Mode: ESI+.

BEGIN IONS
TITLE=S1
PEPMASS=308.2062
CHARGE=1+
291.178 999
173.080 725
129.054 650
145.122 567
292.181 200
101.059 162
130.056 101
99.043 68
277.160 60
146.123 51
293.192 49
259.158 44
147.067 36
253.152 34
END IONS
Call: Ion C14H30NO6+, likely [M+NH4]+ of C14H26O6; structure open. It comes off at 281 s.
Peak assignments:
- 99.043 = C5H7O2+
- 101.059 = C5H9O2+
- 129.054 = C6H9O3+
- 145.122 = C8H17O2+
- 291.178 = C14H27O6+ (NH3 lost)
Candidates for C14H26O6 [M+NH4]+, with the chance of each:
- 0.12 CCCCOCCOCCOC(=O)CCCC(=O)OC (in silico)
- 0.88 none of these

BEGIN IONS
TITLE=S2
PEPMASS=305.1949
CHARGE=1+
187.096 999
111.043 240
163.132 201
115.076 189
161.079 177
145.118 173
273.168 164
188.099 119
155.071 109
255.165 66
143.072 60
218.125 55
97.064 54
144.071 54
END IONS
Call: Ion C15H29O6+, likely [M+H]+ of C15H28O6; structure open. It comes off at 297 s.
Peak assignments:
- 97.064 = C6H9O+
- 111.043 = C6H7O2+
- 115.076 = C6H11O2+
- 155.071 = C8H11O3+
- 163.132 = C8H19O3+
- 187.096 = C9H15O4+
- 273.168 = C14H25O5+ (CH4O lost)

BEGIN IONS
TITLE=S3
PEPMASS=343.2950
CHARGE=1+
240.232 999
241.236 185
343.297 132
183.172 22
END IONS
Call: The ion is C19H39N2O3+. It comes off at 283 s.
Peak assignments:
- 240.232 = C15H30NO+
- 343.297 = precursor

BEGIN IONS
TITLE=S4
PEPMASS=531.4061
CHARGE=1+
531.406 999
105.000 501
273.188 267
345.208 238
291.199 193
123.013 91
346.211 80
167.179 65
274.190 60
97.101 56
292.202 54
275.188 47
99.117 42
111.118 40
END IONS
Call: Level 3: C30H58O5S | [M+H]+ | CCCCCCCCCCCCOC(=O)CCSCCC(=O)OCCCCCCC(O)CCCCC or isomer Chain isomers are possible. It comes off at 535 s.
Peak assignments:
- 97.101 = C7H13+
- 99.117 = C7H15+
- 105.000 = C3H5O2S+
- 167.179 = C12H23+
- 273.188 = C15H29O2S+
- 291.199 = C15H31O3S+
- 345.208 = C18H33O4S+
- 531.406 = precursor

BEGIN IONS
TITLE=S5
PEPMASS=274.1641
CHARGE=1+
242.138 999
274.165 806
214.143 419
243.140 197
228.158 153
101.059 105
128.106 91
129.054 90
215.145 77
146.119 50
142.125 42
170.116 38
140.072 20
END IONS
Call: Ion C13H24NO5+, likely [M+H]+ of C13H23NO5; structure open. It comes off at 240 s.
Peak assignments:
- 101.059 = C5H9O2+
- 128.106 = C7H14NO+
- 129.054 = C6H9O3+
- 214.143 = C11H20NO3+ (C2H4O2 lost)
- 228.158 = C12H22NO3+ (CH2O2 lost)
- 242.138 = C12H20NO4+ (CH4O lost)
- 274.165 = precursor

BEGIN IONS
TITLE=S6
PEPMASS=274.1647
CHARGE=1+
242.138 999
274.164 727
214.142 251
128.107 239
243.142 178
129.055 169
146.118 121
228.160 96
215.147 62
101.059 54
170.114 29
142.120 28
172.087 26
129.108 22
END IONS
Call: Ion C13H24NO5+, likely [M+H]+ of C13H23NO5; structure open. It comes off at 239 s.
Peak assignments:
- 101.059 = C5H9O2+
- 128.107 = C7H14NO+
- 129.055 = C6H9O3+
- 146.118 = C7H16NO2+
- 214.142 = C11H20NO3+ (C2H4O2 lost)
- 228.160 = C12H22NO3+ (CH2O2 lost)
- 242.138 = C12H20NO4+ (CH4O lost)
- 274.164 = precursor

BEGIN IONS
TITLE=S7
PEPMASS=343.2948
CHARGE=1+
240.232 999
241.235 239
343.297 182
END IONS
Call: The ion is C19H39N2O3+. Likely class: Carboxylic acids and derivatives. It comes off at 285 s.
Peak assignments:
- 240.232 = C15H30NO+
- 343.297 = precursor

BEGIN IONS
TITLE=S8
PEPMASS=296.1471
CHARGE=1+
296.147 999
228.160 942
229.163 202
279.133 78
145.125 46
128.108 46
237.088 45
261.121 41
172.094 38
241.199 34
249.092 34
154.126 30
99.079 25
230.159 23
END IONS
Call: Ion C13H23NNaO5+, likely [M+Na]+ of C13H23NO5; structure open. This ion alone may not settle the call. It comes off at 239 s.
Peak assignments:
- 228.160 = C12H22NO3+ (CHNaO2 lost)
- 296.147 = precursor

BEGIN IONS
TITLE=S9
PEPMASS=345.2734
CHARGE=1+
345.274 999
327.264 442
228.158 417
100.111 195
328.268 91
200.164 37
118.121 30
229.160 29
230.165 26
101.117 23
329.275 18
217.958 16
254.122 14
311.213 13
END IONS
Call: Ion C18H37N2O4+, likely [M+H]+ of C18H36N2O4; structure open. Likely class: Fatty Acyls. It comes off at 230 s.
Peak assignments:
- 100.111 = C6H14N+
- 200.164 = C11H22NO2+
- 228.158 = C12H22NO3+
- 327.264 = C18H35N2O3+ (H2O lost)
- 345.274 = precursor
Candidates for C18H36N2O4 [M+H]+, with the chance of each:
- 0.10 CCCCN(CCO)C(=O)CCCCC(=O)N(CCO)CCCC (in silico)
- 0.04 bis[2-(diethylamino)ethyl] hexanedioate, CCN(CC)CCOC(=O)CCCCC(=O)OCCN(CC)CC
- 0.86 none of these

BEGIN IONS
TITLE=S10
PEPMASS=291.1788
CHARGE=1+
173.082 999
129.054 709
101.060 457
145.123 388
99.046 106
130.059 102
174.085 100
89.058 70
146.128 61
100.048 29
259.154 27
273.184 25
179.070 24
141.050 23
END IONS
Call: Ion C14H27O6+, likely [M+H]+ of C14H26O6; structure open. It comes off at 282 s.
Peak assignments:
- 101.060 = C5H9O2+
- 129.054 = C6H9O3+
- 145.123 = C8H17O2+
- 173.082 = C8H13O4+

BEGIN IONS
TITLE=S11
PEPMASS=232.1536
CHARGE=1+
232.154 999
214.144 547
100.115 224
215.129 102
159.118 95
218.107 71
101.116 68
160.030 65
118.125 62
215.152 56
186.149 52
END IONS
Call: The ion is C11H22NO4+. It comes off at 173 s.
Peak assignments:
- 186.149 = C10H20NO2+ (CH2O2 lost)
- 214.144 = C11H20NO3+ (H2O lost)
- 215.129 = C11H19O4+ (NH3 lost)
- 232.154 = precursor

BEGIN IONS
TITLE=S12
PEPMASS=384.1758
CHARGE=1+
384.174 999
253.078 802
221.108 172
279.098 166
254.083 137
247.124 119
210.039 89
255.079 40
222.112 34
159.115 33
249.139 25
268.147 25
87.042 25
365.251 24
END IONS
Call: Formula C21H25N3O2S, ion [M+H]+. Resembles Quetiapine (OCCOCCN1CCN(C2=Nc3ccccc3Sc3ccccc32)CC1) but not peak for peak; possibly an isomer. It comes off at 210 s.
Peak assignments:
- 221.108 = C15H13N2+
- 247.124 = C17H15N2+
- 253.078 = C15H13N2S+
- 279.098 = C16H13N3O2+•
- 384.174 = precursor

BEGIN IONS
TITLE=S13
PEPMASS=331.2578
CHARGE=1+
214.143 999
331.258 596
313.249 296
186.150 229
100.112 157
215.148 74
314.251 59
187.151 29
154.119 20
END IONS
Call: Ion C17H35N2O4+, likely [M+H]+ of C17H34N2O4; structure open. It comes off at 221 s.
Peak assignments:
- 100.112 = C6H14N+
- 186.150 = C10H20NO2+
- 214.143 = C11H20NO3+
- 313.249 = C17H33N2O3+ (H2O lost)
- 331.258 = precursor

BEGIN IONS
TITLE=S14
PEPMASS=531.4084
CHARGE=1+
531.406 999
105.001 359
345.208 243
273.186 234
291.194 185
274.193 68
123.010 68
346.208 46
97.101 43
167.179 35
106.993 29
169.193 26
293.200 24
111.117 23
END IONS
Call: [M+H]+ of C30H58O5S; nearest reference CCCCCCCCCCCCOC(=O)CCSCCC(=O)OCCCCCCC(O)CCCCC, or a close isomer. The spectrum does not place double bonds or branches. It comes off at 535 s.
Peak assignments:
- 97.101 = C7H13+
- 105.001 = C3H5O2S+
- 111.117 = C8H15+
- 123.010 = C3H7O3S+
- 167.179 = C12H23+
- 291.194 = C18H27O3+
- 345.208 = C18H33O4S+
- 531.406 = precursor

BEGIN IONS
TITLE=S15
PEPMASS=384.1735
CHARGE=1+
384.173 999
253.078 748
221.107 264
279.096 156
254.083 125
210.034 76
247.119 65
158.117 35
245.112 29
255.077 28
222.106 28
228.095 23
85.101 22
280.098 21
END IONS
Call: Level 2: Quetiapine | C21H25N3O2S | [M+H]+ | OCCOCCN1CCN(C2=Nc3ccccc3Sc3ccccc32)CC1. It comes off at 211 s.
Peak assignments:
- 158.117 = C8H16NO2+
- 221.107 = C15H13N2+
- 222.106 = C11H16N3S+
- 253.078 = C15H13N2S+
- 279.096 = C17H15N2S+
- 384.173 = precursor

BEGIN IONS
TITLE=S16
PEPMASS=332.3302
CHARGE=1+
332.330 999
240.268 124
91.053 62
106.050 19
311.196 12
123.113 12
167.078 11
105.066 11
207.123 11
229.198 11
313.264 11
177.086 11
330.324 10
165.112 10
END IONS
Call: Benzyl-dimethyl-tetradecylammonium, CCCCCCCCCCCCCC[N+](C)(C)Cc1ccccc1 or a close isomer (C23H42N, [M]+). It comes off at 370 s.
Peak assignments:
- 91.053 = C7H7+
- 240.268 = C16H34N+ (C7H8 lost)
- 332.330 = precursor
Candidates, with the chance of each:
- 0.47 Benzyl-dimethyl-tetradecylammonium, CCCCCCCCCCCCCC[N+](C)(C)Cc1ccccc1 as [M]+
- 0.04 N-benzylhexadecan-1-amine, CCCCCCCCCCCCCCCCNCc1ccccc1 as [M+H]+
- 0.49 none of these

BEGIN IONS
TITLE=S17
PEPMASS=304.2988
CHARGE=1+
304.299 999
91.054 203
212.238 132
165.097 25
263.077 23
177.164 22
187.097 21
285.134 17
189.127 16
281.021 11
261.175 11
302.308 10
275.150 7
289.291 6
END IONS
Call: The ion is C21H38N+. It comes off at 340 s.
Peak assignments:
- 91.054 = C7H7+
- 177.164 = C13H21+
- 212.238 = C14H30N+ (C7H8 lost)
- 304.299 = precursor

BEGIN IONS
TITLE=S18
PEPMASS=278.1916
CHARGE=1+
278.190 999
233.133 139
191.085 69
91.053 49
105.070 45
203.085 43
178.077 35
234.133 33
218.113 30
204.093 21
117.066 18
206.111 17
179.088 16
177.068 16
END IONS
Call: The ion is C20H24N+. It comes off at 249 s.
Peak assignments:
- 91.053 = C7H7+
- 105.070 = C8H9+
- 177.068 = C14H9+
- 178.077 = C14H10+•
- 191.085 = C15H11+ (C5H13N lost)
- 204.093 = C16H12+•
- 233.133 = C18H17+ (C2H7N lost)
- 278.190 = precursor

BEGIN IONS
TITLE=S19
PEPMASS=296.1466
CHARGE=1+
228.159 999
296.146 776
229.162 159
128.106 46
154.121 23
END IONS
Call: Ion C13H23NNaO5+, likely [M+Na]+ of C13H23NO5; structure open. This ion alone may not settle the call. It comes off at 240 s.
Peak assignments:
- 128.106 = C7H14NO+
- 228.159 = C12H22NO3+ (CHNaO2 lost)
- 296.146 = precursor

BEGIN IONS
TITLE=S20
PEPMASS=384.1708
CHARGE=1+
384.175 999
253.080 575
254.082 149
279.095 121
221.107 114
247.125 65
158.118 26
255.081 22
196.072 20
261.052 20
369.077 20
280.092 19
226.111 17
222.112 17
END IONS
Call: [M+H]+ of C21H25N3O2S. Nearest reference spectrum Quetiapine, OCCOCCN1CCN(C2=Nc3ccccc3Sc3ccccc32)CC1; the fit is partial, so an isomer is as likely. It comes off at 212 s.
Peak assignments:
- 158.118 = C8H16NO2+
- 221.107 = C15H13N2+
- 247.125 = C14H19N2S+
- 253.080 = C15H13N2S+
- 279.095 = C17H15N2S+
- 384.175 = precursor

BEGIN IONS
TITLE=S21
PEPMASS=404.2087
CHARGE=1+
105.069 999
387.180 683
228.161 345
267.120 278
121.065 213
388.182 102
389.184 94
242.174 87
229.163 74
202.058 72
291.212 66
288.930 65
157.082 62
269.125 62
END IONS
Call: The ion is C22H30NO6+. It comes off at 292 s.
Peak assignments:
- 105.069 = C8H9+
- 121.065 = C8H9O+
- 228.161 = C12H22NO3+
- 242.174 = C13H24NO3+
- 387.180 = C22H27O6+ (NH3 lost)

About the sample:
Sample origin: Homo sapiens
Acquired on: maXis
Study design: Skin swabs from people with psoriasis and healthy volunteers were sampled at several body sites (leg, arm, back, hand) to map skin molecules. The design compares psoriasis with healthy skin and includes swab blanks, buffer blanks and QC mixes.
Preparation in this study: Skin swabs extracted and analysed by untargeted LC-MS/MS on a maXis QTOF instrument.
Clinical group: healthy
Material: skin swab
Project: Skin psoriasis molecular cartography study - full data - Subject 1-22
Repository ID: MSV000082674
